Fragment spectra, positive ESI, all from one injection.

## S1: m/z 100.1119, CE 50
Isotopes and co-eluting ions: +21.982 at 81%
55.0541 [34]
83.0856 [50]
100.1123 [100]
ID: Ion formula C6H14N+; adduct and structure open. Elutes at 5.5 min.
Peak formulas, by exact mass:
  55.0541 C4H7+ loss of C2H7N
  83.0856 C6H11+ loss of NH3
  100.1123 precursor

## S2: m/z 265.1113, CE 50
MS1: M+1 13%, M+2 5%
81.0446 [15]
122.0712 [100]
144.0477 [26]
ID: Ion formula C12H17N4OS+; adduct and structure open. Class: Diazines. Elutes at 5.4 min.
Peak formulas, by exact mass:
  81.0446 C4H5N2+
  122.0712 C6H8N3+
  144.0477 C6H10NOS+

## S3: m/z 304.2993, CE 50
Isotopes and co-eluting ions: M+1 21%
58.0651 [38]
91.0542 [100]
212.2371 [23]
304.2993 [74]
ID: Ion formula C21H38N+; adduct and structure open. Class: Benzene and substituted derivatives. Elutes at 5.5 min.
Peak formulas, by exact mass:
  58.0651 C3H8N+
  91.0542 C7H7+
  212.2371 C14H30N+ loss of C7H8
  304.2993 precursor

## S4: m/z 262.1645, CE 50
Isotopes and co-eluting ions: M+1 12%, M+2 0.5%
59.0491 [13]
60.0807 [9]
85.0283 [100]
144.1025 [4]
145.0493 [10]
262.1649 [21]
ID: [M+H]+ of CAR 5:0;O, C12H23NO5 (rule-based lipid annotation). The places of the oxygens and of any double bond are not determined. Elutes at 5.4 min.
Peak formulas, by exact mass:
  59.0491 C3H7O+
  60.0807 C3H10N+
  85.0283 C4H5O2+
  145.0493 C6H9O4+
  262.1649 precursor

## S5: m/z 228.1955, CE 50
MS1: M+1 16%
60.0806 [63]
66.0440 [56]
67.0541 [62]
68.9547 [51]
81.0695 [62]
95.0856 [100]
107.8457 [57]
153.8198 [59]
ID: Ion formula C13H26NO2+; adduct and structure open. Elutes at 5.4 min.
Peak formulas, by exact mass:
  60.0806 C3H10N+
  67.0541 C5H7+
  81.0695 C6H9+
  95.0856 C7H11+

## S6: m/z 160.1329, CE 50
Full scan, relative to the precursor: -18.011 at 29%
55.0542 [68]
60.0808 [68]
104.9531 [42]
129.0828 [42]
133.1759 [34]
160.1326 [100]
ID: Ion formula C8H18NO2+; adduct and structure open. Elutes at 5.5 min.
Peak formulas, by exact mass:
  55.0542 C4H7+
  60.0808 C3H10N+
  160.1326 precursor

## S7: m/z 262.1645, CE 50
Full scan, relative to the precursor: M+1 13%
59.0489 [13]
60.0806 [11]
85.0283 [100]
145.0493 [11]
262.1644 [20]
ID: Lipid: CAR 5:0;O (C12H23NO5, [M+H]+). Elutes at 5.5 min.
Peak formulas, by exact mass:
  59.0489 C3H7O+
  60.0806 C3H10N+
  85.0283 C4H5O2+
  145.0493 C6H9O4+
  262.1644 precursor

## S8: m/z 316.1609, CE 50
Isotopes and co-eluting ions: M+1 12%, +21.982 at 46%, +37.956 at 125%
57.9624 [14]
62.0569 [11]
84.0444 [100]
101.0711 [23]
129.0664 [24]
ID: C12H22N5O5+; most likely C12H21N5O5 as [M+H]+. No structure assigned. Elutes at 5.5 min.
Peak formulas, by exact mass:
  84.0444 C4H6NO+
  101.0711 C4H9N2O+
  129.0664 C5H9N2O2+
Possible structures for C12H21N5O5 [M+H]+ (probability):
  N2-Acetyl-glutaminyl-glutamamide, CC(=O)NC(CCC(N)=O)C(=O)NC(CCC(N)=O)C(N)=O (29%)
  NC(=O)CCC(N)C(=O)NC(CCC(N)=O)C(=O)NCC=O (in silico) (3%)
  other (68%)

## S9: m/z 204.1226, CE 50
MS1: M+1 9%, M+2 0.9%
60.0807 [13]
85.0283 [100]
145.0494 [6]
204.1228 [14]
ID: [M+H]+, C9H17NO4, CC(=O)OC(CC(=O)[O-])C[N+](C)(C)C, Acetylcarnitine [level 2] Lipid shorthand: CAR 2:0. (Lipids and lipid-like molecules / Fatty Acyls). Elutes at 5.5 min.
Peak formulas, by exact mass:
  60.0807 C3H10N+ protonated trimethylamine
  85.0283 C4H5O2+ acylcarnitine marker
  145.0494 C6H9O4+ loss of C3H9N
  204.1228 precursor

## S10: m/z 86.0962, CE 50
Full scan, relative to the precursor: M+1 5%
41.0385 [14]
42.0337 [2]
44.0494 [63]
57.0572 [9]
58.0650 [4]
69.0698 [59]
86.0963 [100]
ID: Ion formula C5H12N+; adduct and structure open. Possibly formed in the source. Elutes at 5.5 min.
Peak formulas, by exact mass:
  41.0385 C3H5+ loss of C2H7N
  44.0494 C2H6N+ loss of C3H6
  58.0650 C3H8N+ loss of C2H4
  69.0698 C5H9+ loss of NH3
  86.0963 precursor

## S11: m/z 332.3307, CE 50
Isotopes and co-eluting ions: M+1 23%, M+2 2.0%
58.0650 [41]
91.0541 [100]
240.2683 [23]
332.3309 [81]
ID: Ion formula C23H42N+; adduct and structure open. Class: Benzene and substituted derivatives. Elutes at 5.4 min.
Peak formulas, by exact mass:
  58.0650 C3H8N+
  91.0541 C7H7+
  240.2683 C16H34N+ loss of C7H8
  332.3309 precursor

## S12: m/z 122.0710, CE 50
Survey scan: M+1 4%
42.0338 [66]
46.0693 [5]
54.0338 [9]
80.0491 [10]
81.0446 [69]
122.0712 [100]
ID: Ion formula C6H8N3+; adduct and structure open. Elutes at 5.5 min.
Peak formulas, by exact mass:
  42.0338 C2H4N+ loss of C4H4N2
  54.0338 C3H4N+ loss of C3H4N2
  80.0491 C5H6N+ loss of CH2N2
  81.0446 C4H5N2+ loss of C2H3N
  122.0712 precursor

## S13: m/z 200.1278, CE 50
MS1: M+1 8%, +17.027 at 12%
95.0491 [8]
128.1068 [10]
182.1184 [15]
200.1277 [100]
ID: Ion formula C10H18NO3+; adduct and structure open. Elutes at 5.5 min.
Peak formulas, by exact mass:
  95.0491 C6H7O+
  128.1068 C7H14NO+ loss of C3H4O2
  182.1184 C10H16NO2+ loss of H2O
  200.1277 precursor

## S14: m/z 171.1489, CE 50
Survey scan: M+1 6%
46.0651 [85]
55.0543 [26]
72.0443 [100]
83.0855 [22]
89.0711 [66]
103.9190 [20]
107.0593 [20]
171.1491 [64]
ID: 3-Cyclohexyl-1,1-dimethylurea, CN(C)C(=O)NC1CCCCC1; C9H18N2O, [M+H]+. No standard was run. Class: Organic carbonic acids and derivatives. Elutes at 5.5 min.
Peak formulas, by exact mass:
  46.0651 C2H8N+
  55.0543 C4H7+
  72.0443 C3H6NO+ loss of C6H13N
  83.0855 C6H11+ loss of C3H8N2O
  89.0711 C3H9N2O+ loss of C6H10
  171.1491 precursor
Possible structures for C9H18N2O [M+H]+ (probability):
  3-Cyclohexyl-1,1-dimethylurea, CN(C)C(=O)NC1CCCCC1 (92%)
  other (8%)

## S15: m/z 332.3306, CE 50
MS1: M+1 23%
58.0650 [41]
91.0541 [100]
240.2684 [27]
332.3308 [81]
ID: [M]+ of C23H42N: Benzyl-dimethyl-tetradecylammonium, CCCCCCCCCCCCCC[N+](C)(C)Cc1ccccc1, or an isomer much like it. Elutes at 5.5 min.
Peak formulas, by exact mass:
  58.0650 C3H8N+
  91.0541 C7H7+
  240.2684 C16H34N+ loss of C7H8
  332.3308 precursor
Possible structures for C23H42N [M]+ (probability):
  Benzyl-dimethyl-tetradecylammonium, CCCCCCCCCCCCCC[N+](C)(C)Cc1ccccc1 (97%)
  other (3%)

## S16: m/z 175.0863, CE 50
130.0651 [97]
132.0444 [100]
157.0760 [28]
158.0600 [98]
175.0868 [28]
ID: Ion formula C10H11N2O+; adduct and structure open. Possibly formed in the source. Elutes at 5.5 min.
Peak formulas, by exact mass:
  130.0651 C9H8N+ loss of CH3NO
  132.0444 C8H6NO+ loss of C2H5N
  157.0760 C10H9N2+ loss of H2O
  158.0600 C10H8NO+ loss of NH3
  175.0868 precursor

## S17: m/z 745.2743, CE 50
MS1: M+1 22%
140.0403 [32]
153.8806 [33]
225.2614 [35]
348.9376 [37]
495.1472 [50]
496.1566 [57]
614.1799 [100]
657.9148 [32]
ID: Not annotated. Elutes at 5.5 min.

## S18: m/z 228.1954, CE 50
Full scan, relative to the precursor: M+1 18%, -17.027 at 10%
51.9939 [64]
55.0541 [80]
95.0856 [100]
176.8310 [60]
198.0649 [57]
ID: Ion formula C13H26NO2+; adduct and structure open. Elutes at 5.5 min.
Peak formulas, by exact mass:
  51.9939 C3O+•
  55.0541 C4H7+
  95.0856 C7H11+

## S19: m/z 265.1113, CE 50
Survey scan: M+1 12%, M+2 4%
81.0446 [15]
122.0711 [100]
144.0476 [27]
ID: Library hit: Thiamine; C12H17N4OS; [M]+; Cc1ncc(C[n+]2csc(CCO)c2C)c(=N)[nH]1. No standard was run, so an isomer is possible. Belongs to Organoheterocyclic compounds / Diazines. Elutes at 5.5 min.
Peak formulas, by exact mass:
  81.0446 C4H5N2+
  122.0711 C6H8N3+
  144.0476 C6H10NOS+

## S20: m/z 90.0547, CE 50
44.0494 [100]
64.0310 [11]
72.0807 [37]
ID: C3H8NO2+; most likely C3H7NO2 as [M+H]+. No structure assigned. Class: Carboxylic acids and derivatives. Elutes at 5.4 min.
Peak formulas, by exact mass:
  44.0494 C2H6N+ loss of CH2O2
Possible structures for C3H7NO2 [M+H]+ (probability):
  Alanine, CC(N)C(=O)O (28%)
  Sarcosine, CNCC(=O)O (15%)
  other (57%)

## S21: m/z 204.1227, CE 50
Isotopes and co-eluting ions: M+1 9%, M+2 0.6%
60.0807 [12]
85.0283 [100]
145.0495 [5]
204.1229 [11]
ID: Level 2: Acetylcarnitine | C9H17NO4 | [M+H]+ | CC(=O)OC(CC(=O)[O-])C[N+](C)(C)C Lipid shorthand: CAR 2:0. Regioisomers cannot be ruled out by MS2. Belongs to Lipids and lipid-like molecules / Fatty Acyls. Elutes at 5.4 min.
Peak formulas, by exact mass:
  60.0807 C3H10N+ protonated trimethylamine
  85.0283 C4H5O2+ acylcarnitine marker
  145.0495 C6H9O4+ loss of C3H9N
  204.1229 precursor

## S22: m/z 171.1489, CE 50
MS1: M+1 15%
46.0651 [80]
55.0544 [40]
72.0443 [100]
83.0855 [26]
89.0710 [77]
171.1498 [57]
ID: 3-Cyclohexyl-1,1-dimethylurea, CN(C)C(=O)NC1CCCCC1; C9H18N2O, [M+H]+. No standard was run. Elutes at 5.4 min.
Peak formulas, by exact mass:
  46.0651 C2H8N+
  55.0544 C4H7+
  72.0443 C3H6NO+ loss of C6H13N
  83.0855 C6H11+ loss of C3H8N2O
  89.0710 C3H9N2O+ loss of C6H10
  171.1498 precursor
Possible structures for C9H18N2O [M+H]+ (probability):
  3-Cyclohexyl-1,1-dimethylurea, CN(C)C(=O)NC1CCCCC1 (92%)
  other (8%)

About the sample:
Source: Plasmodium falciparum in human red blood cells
Acquired on: Thermo Orbitrap Exploris 240
Health: infected
Time: 12 h
Dose: 41 µM
Strain: PfD7-GFP
Material: red blood cells
This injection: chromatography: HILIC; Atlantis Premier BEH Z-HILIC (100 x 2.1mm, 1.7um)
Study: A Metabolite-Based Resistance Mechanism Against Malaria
